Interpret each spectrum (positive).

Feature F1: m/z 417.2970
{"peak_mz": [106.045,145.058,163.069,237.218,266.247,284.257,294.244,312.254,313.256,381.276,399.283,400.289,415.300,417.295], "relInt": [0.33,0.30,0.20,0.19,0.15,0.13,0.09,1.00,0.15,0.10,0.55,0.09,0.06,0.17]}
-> Likely formula C21H40N2O6 ([M+H]+, ion C21H41N2O6+). Estimated probability 0.98. Eluted at 256 s.
Ranked candidates for C21H40N2O6 [M+H]+: CCCCCCCCCCCCCC(O)CC(=O)NCC(=O)NC(CO)C(=O)O (in silico): 20%; CC(C)CCCCCCCCCCC(O)CC(=O)NCC(=O)NC(CO)C(=O)O (in silico): 4%; something else: 76%
Assigned peaks: 417.295 precursor; 399.283 C21H39N2O5+; 381.276 C21H37N2O4+; 312.254 C18H34NO3+; 294.244 C18H32NO2+; 284.257 C17H34NO2+; 266.247 C17H32NO+; 237.218 C16H29O+; 163.069 C5H11N2O4+

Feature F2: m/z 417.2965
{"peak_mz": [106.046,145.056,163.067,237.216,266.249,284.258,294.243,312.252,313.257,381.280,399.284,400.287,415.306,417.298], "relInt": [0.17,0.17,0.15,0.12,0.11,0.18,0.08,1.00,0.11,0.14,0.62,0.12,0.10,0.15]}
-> Likely formula C21H40N2O6 ([M+H]+, ion C21H41N2O6+). Estimated probability 0.96. Eluted at 256 s.
Ranked candidates for C21H40N2O6 [M+H]+: CCCCCCCCCCCCCC(O)CC(=O)NCC(=O)NC(CO)C(=O)O (in silico): 20%; CC(C)CCCCCCCCCCC(O)CC(=O)NCC(=O)NC(CO)C(=O)O (in silico): 4%; something else: 76%
Assigned peaks: 417.298 precursor; 399.284 C21H39N2O5+; 312.252 C18H34NO3+; 294.243 C18H32NO2+; 284.258 C17H34NO2+; 266.249 C17H32NO+

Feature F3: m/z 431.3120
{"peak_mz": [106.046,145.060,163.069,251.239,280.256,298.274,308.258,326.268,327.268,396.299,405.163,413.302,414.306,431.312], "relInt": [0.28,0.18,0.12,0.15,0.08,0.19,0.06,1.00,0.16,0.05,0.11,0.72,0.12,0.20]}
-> Likely formula C22H42N2O6 ([M+H]+, ion C22H43N2O6+). Estimated probability 0.98. Eluted at 264 s.
Ranked candidates for C22H42N2O6 [M+H]+: N-3-hydroxy-13-methyl-hexadecanoyl glycyl-serine, CC(C)CCCCCCCCCCCC(O)CC(=O)NCC(=O)NC(CO)C(=O)O: 46%; CCCCCCCCCCCCCCC(O)CC(=O)NCC(=O)NC(CO)C(=O)O (in silico): 4%; something else: 50%
Assigned peaks: 431.312 precursor; 413.302 C22H41N2O5+; 326.268 C19H36NO3+; 308.258 C19H34NO2+; 298.274 C18H36NO2+; 163.069 C5H11N2O4+; 145.060 C5H9N2O3+

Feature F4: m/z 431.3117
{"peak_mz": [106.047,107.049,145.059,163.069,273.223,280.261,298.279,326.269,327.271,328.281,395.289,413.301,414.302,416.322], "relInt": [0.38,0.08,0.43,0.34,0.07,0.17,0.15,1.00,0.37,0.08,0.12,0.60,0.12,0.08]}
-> Likely formula C22H42N2O6 ([M+H]+, ion C22H43N2O6+). Estimated probability 0.96. Eluted at 265 s.
Ranked candidates for C22H42N2O6 [M+H]+: N-3-hydroxy-13-methyl-hexadecanoyl glycyl-serine, CC(C)CCCCCCCCCCCC(O)CC(=O)NCC(=O)NC(CO)C(=O)O: 46%; CCCCCCCCCCCCCCC(O)CC(=O)NCC(=O)NC(CO)C(=O)O (in silico): 4%; something else: 50%
Assigned peaks: 413.301 C22H41N2O5+; 395.289 C22H39N2O4+; 328.281 C19H38NO3+; 326.269 C19H36NO3+; 280.261 C18H34NO+; 145.059 C5H9N2O3+

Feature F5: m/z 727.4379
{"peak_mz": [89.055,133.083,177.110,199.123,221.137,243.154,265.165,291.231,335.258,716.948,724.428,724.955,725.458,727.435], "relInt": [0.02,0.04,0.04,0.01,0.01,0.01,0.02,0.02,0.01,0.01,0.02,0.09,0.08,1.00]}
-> No annotation. Eluted at 276 s.

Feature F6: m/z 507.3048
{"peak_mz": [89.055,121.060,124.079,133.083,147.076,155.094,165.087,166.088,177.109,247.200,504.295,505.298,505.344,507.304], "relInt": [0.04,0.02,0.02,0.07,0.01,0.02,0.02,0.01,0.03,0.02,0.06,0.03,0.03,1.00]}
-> No confident match or formula. Eluted at 280 s.

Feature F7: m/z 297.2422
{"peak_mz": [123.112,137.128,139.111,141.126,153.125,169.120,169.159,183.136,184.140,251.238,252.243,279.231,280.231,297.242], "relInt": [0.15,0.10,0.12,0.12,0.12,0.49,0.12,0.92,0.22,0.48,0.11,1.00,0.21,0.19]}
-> The ion is C18H33O3+. Estimated probability 1.00. Eluted at 281 s.
Assigned peaks: 297.242 precursor; 279.231 C18H31O2+; 251.238 C17H31O+; 183.136 C11H19O2+; 169.159 C11H21O+; 153.125 C10H17O+; 141.126 C9H17O+; 139.111 C9H15O+

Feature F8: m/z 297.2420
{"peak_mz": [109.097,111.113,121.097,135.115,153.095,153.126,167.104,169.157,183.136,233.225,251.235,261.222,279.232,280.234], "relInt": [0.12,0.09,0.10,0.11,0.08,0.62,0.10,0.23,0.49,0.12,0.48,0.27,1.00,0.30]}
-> Likely formula C18H32O3 ([M+H]+, ion C18H33O3+). Estimated probability 0.83. Eluted at 283 s.
Assigned peaks: 279.232 C18H31O2+; 261.222 C18H29O+; 251.235 C17H31O+; 233.225 C17H29+; 183.136 C11H19O2+; 169.157 C11H21O+; 153.126 C10H17O+; 135.115 C10H15+

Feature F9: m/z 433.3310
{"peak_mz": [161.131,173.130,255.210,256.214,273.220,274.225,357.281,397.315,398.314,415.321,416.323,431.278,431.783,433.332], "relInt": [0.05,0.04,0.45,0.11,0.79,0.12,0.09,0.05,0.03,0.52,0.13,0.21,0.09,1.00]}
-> The ion is C27H45O4+. Estimated probability 1.00. Eluted at 285 s.
Assigned peaks: 433.332 precursor; 415.321 C27H43O3+; 357.281 C24H37O2+; 273.220 C19H29O+; 255.210 C19H27+; 173.130 C13H17+; 161.131 C12H17+

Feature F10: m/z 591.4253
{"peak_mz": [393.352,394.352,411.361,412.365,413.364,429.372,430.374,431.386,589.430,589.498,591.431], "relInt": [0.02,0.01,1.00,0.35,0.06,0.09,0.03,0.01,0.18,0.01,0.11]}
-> Likely formula C35H58O7 ([M+H]+, ion C35H59O7+). Estimated probability 0.95. Eluted at 313 s.
Ranked candidates for C35H58O7 [M+H]+: CCC(CCC(C)C1CCC2C3C(=O)C=C4CC(OC5OC(CO)C(O)C(O)C5O)CCC4(C)C3CCC12C)C(C)C: 47%; something else: 53%
Assigned peaks: 429.372 C29H49O2+; 411.361 C29H47O+

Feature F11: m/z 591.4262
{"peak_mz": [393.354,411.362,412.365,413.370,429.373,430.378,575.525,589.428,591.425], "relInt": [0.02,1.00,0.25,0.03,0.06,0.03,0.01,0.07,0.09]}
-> Likely formula C35H58O7 ([M+H]+, ion C35H59O7+). Estimated probability 0.95. Eluted at 314 s.
Ranked candidates for C35H58O7 [M+H]+: CCC(CCC(C)C1CCC2C3C(=O)C=C4CC(OC5OC(CO)C(O)C(O)C5O)CCC4(C)C3CCC12C)C(C)C: 47%; something else: 53%
Assigned peaks: 591.425 precursor; 429.373 C29H49O2+; 411.362 C29H47O+

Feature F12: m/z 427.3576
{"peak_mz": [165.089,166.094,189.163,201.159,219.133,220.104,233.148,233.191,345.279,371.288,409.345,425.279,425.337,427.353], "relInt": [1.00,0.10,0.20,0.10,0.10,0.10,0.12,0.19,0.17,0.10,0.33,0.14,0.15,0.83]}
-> The ion is C29H47O2+. Estimated probability 0.94. Eluted at 320 s.
Ranked candidates for C29H46O2 [M+H]+: CC(C)=CCCC(C)=CCCC(C)CCCC1(C)CCc2c(C)c(O)c(C)c(C)c2O1: 15%; something else: 85%
Assigned peaks: 427.353 precursor; 409.345 C29H45O+; 345.279 C23H37O2+; 233.191 C16H25O+; 189.163 C14H21+; 165.089 C10H13O2+

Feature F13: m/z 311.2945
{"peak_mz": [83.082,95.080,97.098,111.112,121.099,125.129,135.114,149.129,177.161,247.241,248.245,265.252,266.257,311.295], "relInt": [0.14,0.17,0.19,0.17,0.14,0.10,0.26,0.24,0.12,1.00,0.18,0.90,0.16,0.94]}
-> Likely formula C20H38O2 ([M+H]+, ion C20H39O2+). Estimated probability 0.92. Eluted at 326 s.
Assigned peaks: 311.295 precursor; 265.252 C18H33O+; 247.241 C18H31+

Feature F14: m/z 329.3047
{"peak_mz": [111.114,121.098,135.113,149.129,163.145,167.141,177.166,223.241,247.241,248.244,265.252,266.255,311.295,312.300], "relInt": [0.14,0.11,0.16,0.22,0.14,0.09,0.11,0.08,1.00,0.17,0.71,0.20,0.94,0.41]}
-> The ion is C20H41O3+. Another ion of the same compound would help confirm this. Estimated probability 0.94. Eluted at 327 s.
Assigned peaks: 311.295 C20H39O2+; 265.252 C18H33O+; 247.241 C18H31+; 223.241 C16H31+; 167.141 C11H19O+

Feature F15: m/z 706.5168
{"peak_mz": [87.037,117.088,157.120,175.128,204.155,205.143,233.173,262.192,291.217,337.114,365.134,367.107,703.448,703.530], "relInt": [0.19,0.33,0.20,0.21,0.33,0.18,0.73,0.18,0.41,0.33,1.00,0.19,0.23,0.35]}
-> Not annotated. Eluted at 351 s.

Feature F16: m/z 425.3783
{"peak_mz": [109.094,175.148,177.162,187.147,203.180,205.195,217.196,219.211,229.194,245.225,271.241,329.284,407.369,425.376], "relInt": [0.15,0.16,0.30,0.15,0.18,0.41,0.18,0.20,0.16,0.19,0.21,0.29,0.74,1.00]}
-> The ion is C30H49O+. Estimated probability 0.99. Eluted at 352 s.
Assigned peaks: 425.376 precursor; 407.369 C30H47+; 329.284 C23H37O+; 271.241 C20H31+; 245.225 C18H29+; 229.194 C17H25+; 219.211 C16H27+; 217.196 C16H25+; 205.195 C15H25+; 203.180 C15H23+; 187.147 C14H19+; 177.162 C13H21+; 175.148 C13H19+

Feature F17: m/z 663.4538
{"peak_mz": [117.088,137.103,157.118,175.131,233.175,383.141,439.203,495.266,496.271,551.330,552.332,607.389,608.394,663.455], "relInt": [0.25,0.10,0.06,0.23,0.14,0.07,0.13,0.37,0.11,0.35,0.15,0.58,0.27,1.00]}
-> Formula C42H63O4P, ion [M+H]+. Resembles Tris(2,4-di-tert-butylphenyl)phosphate (CC(C)(C)c1ccc(OP(=O)(Oc2ccc(C(C)(C)C)cc2C(C)(C)C)Oc2ccc(C(C)(C)C)cc2C(C)(C)C)c(C(C)(C)C)c1) but not peak for peak; possibly an isomer. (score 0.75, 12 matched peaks). Eluted at 378 s.
Assigned peaks: 663.455 precursor; 607.389 C38H56O4P+; 551.330 C34H48O4P+; 495.266 C30H40O4P+; 439.203 C26H32O4P+; 383.141 C22H24O4P+

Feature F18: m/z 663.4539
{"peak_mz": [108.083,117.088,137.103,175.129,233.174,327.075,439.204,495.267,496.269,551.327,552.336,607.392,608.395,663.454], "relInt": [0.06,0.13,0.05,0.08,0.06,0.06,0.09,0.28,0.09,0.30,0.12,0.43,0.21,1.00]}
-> Level 3: C42H63O4P | [M+H]+ | Tris(2,4-di-tert-butylphenyl)phosphate or isomer | c1c(C(C)(C)C)ccc(OP(=O)(Oc2ccc(C(C)(C)C)cc2C(C)(C)C)Oc2ccc(C(C)(C)C)cc2C(C)(C)C)c1C(C)(C)C. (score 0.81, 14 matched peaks). Eluted at 379 s.
Assigned peaks: 663.454 precursor; 607.392 C38H56O4P+; 551.327 C34H48O4P+; 495.267 C30H40O4P+; 439.204 C26H32O4P+; 327.075 C18H16O4P+

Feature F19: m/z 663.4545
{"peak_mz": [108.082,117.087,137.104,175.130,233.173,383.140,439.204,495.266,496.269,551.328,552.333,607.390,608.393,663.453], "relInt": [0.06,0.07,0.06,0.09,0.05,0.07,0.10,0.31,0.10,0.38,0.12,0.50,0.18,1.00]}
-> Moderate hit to Tris(2,4-di-tert-butylphenyl)phosphate, C(C)(C)(C)c1ccc(OP(=O)(Oc2ccc(C(C)(C)C)cc2C(C)(C)C)Oc2ccc(C(C)(C)C)cc2C(C)(C)C)c(C(C)(C)C)c1; C42H63O4P as [M+H]+. The formula is firmer than the structure. Eluted at 380 s.
Assigned peaks: 663.453 precursor; 607.390 C38H56O4P+; 551.328 C34H48O4P+; 495.266 C30H40O4P+; 439.204 C26H32O4P+; 383.140 C22H24O4P+

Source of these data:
Sample origin: Homo sapiens
Instrument: maXis
Study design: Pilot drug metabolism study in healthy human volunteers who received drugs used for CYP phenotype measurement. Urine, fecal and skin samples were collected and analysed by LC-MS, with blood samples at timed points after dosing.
Material: feces
Clinical group: healthy
Dataset: DrugMetabolism
Repository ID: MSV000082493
